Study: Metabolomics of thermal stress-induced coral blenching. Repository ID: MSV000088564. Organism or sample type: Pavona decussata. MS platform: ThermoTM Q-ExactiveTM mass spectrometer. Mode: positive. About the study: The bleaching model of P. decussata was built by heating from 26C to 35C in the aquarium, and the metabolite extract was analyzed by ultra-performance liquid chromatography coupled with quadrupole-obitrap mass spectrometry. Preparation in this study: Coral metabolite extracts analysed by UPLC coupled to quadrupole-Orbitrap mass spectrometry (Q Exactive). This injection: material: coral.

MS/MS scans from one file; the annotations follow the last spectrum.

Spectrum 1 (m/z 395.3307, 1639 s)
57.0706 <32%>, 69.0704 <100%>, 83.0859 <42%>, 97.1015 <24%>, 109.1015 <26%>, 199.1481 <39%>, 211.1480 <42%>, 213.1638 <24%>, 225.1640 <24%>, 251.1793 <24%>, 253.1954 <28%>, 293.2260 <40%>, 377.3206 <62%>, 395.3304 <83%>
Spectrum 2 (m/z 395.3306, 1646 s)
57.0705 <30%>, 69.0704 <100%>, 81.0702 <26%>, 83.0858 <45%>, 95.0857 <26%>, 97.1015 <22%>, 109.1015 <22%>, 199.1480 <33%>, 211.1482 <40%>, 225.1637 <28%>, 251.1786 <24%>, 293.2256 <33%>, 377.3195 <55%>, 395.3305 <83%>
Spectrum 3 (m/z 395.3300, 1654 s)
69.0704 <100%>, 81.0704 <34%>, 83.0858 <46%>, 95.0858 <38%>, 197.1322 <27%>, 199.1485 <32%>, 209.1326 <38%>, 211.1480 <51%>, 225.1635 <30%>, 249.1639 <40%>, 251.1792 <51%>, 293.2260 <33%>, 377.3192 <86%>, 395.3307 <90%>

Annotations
1 (395.3307): Likely formula C28H42O ([M+H]+, ion C28H43O+).
Ranked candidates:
- CC(C)C(C)C=CC(C)C1CC=C2C3=C(CCC21C)C1(C)CCC(O)CC1=CC3 as [M+H]+: 22%
- Cerevisterol, CC(C)C(C)C=CC(C)C1CCC2C3=CC(O)C4(O)CC(O)CCC4(C)C3CCC21C as [M+H-2H2O]+: 14%
- something else: 64%
Peaks:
- m/z 395.3304 C28H43O+ (precursor)
- m/z 377.3206 C28H41+ (loss of H2O)
- m/z 293.2260 C22H29+ (loss of C6H14O)
- m/z 253.1954 C19H25+ (loss of C9H18O)
- m/z 251.1793 C19H23+ (loss of C9H20O)
- m/z 225.1640 C17H21+ (loss of C11H22O)
- m/z 213.1638 C16H21+ (loss of C12H22O)
- m/z 211.1480 C16H19+ (loss of C12H24O)
- m/z 199.1481 C15H19+ (loss of C13H24O)
- m/z 109.1015 C8H13+
- m/z 97.1015 C7H13+
- m/z 83.0859 C6H11+
- m/z 69.0704 C5H9+
- m/z 57.0706 C4H9+
2 (395.3306): Likely formula C28H42O ([M+H]+, ion C28H43O+).
Ranked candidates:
- CC(C)C(C)C=CC(C)C1CC=C2C3=C(CCC21C)C1(C)CCC(O)CC1=CC3 as [M+H]+: 22%
- Cerevisterol, CC(C)C(C)C=CC(C)C1CCC2C3=CC(O)C4(O)CC(O)CCC4(C)C3CCC21C as [M+H-2H2O]+: 14%
- something else: 64%
Peaks:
- m/z 395.3305 C28H43O+ (precursor)
- m/z 377.3195 C28H41+ (loss of H2O)
- m/z 225.1637 C17H21+ (loss of C11H22O)
- m/z 211.1482 C16H19+ (loss of C12H24O)
- m/z 199.1480 C15H19+ (loss of C13H24O)
- m/z 109.1015 C8H13+
- m/z 97.1015 C7H13+
- m/z 95.0857 C7H11+
- m/z 83.0858 C6H11+
- m/z 81.0702 C6H9+
- m/z 69.0704 C5H9+
- m/z 57.0705 C4H9+
3 (395.3300): Composition C28H43O+; not identified further. Likely class: Steroids and steroid derivatives.
Peaks:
- m/z 395.3307 C28H43O+ (precursor)
- m/z 293.2260 C22H29+ (loss of C6H14O)
- m/z 251.1792 C19H23+ (loss of C9H20O)
- m/z 225.1635 C17H21+ (loss of C11H22O)
- m/z 211.1480 C16H19+ (loss of C12H24O)
- m/z 209.1326 C16H17+ (loss of C12H26O)
- m/z 199.1485 C15H19+ (loss of C13H24O)
- m/z 197.1322 C15H17+ (loss of C13H26O)
- m/z 95.0858 C7H11+
- m/z 83.0858 C6H11+
- m/z 81.0704 C6H9+
- m/z 69.0704 C5H9+
